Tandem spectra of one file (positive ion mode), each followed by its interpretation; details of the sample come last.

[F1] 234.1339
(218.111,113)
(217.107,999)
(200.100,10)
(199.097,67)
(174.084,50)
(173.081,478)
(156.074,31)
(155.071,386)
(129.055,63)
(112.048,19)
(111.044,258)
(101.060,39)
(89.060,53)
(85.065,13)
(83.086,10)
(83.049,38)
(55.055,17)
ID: Assigned ions: 217.107 C10H17O5+, 199.097 C10H15O4+, 173.081 C8H13O4+, 155.071 C8H11O3+, 129.055 C6H9O3+, 111.044 C6H7O2+. Ion formula C10H20NO5+; adduct and structure open. (p = 1.00). Observed at 2.7 min.

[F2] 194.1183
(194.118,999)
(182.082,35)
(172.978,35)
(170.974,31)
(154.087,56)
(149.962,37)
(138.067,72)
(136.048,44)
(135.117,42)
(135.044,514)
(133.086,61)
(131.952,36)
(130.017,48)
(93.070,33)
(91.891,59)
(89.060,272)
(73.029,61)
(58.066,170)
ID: Fragment formulas: 135.044 C8H7O2+, 58.066 C3H8N+. Ion formula C11H16NO2+; adduct and structure open. (p = 0.99). Observed at 2.8 min.
Chance of each structure: (3-carboxyphenyl)methyl-trimethylazanium, C[N+](C)(C)Cc1cccc(C(=O)O)c1 as [M]+ 0.22 | (4-carboxyphenyl)methyl-trimethylazanium, C[N+](C)(C)Cc1ccc(C(=O)O)cc1 as [M]+ 0.17 | 1,3-Benzodioxolylbutanamine, CCC(N)Cc1ccc2c(c1)OCO2 as [M+H]+ 0.11 | C[N+](C)(C)CC(=O)c1ccc(O)cc1 as [M]+ (in silico) 0.03 | something else 0.47

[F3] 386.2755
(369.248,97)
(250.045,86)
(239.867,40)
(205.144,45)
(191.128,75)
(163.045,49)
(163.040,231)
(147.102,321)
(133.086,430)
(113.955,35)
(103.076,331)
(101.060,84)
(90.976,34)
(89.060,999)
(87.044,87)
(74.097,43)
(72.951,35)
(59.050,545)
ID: Assigned ions: 133.086 C6H13O3+, 89.060 C4H9O2+, 59.050 C3H7O+. C17H40NO8+; most likely C17H36O8 as [M+NH4]+. No structure assigned. (p = 0.98). Observed at 2.8 min.

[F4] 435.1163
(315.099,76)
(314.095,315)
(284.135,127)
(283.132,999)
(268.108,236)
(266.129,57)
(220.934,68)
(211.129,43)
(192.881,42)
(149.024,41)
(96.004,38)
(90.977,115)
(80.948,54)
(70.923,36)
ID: Not annotated. Observed at 2.8 min.

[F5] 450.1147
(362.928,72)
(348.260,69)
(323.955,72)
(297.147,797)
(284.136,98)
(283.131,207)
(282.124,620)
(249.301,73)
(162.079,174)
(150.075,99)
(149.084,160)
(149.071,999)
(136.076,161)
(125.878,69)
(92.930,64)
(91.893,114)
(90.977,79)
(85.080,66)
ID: Unknown. Observed at 3.0 min.

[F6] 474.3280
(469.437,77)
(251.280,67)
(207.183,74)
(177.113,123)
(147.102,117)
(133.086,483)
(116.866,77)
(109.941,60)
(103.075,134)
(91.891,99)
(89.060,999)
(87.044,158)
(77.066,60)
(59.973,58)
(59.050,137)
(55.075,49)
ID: Assigned ions: 133.086 C6H13O3+, 89.060 C4H9O2+, 87.044 C4H7O2+, 59.050 C3H7O+. C21H48NO10+; most likely C21H44O10 as [M+NH4]+. No structure assigned. Class: Organooxygen compounds. (p = 0.97). Observed at 3.0 min.
Chance of each structure for C21H44O10 [M+NH4]+: CCOCCOCCOCCOCCOCCOCCOCCOCCOCCOC 0.12 | something else 0.88

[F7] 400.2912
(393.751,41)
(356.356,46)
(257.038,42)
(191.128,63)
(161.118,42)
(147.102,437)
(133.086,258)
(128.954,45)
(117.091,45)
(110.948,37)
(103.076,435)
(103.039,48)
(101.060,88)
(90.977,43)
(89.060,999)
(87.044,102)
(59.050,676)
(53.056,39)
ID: Fragment formulas: 147.102 C7H15O3+, 103.076 C5H11O2+, 89.060 C4H9O2+, 59.050 C3H7O+. C18H42NO8+; most likely C18H38O8 as [M+NH4]+. No structure assigned. (p = 0.98). Observed at 3.0 min.

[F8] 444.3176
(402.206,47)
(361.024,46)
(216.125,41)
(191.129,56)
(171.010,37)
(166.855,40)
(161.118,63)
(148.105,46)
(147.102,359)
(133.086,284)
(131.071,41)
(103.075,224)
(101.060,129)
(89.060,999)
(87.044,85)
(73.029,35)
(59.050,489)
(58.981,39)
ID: Fragments: 147.102 C7H15O3+, 133.086 C6H13O3+, 103.075 C5H11O2+, 101.060 C5H9O2+, 89.060 C4H9O2+, 59.050 C3H7O+. C20H46NO9+; most likely C20H42O9 as [M+NH4]+. No structure assigned. (p = 0.98). Observed at 3.1 min.

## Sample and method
Organism: Homo sapiens
Acquired on: Q Exactive
Material: serum
Project: U19 T1000 Serum Untargeted Metabolomics
